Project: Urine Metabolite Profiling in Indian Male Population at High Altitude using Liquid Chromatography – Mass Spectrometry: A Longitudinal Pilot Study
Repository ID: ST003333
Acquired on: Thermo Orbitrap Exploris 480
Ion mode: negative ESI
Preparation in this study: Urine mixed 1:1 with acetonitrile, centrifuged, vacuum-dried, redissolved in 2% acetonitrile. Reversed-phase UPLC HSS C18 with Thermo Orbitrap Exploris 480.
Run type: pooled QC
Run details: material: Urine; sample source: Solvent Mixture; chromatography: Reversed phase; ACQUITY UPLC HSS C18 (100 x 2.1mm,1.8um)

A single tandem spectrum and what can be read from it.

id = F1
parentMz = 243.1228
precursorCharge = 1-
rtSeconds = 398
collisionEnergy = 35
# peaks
243.1229,100 [C12H19O5- precursor]  225.1123,51 [C12H17O4- loss of H2O]  207.1018,22 [C12H15O3- loss of 2 H2O]  199.1333,15 [C11H19O3- loss of CO2]  183.1019,9 [C10H15O3- loss of C2H4O2]
181.1227,29 [C11H17O2- loss of CH2O3]  163.1122,17 [C11H15O- loss of CH4O4]  163.0760,8 [C10H11O2- loss of C2H8O3]  142.0656,9  59.0136,8 [C2H3O2- loss of C10H16O3]
ID: The ion is C12H19O5-.
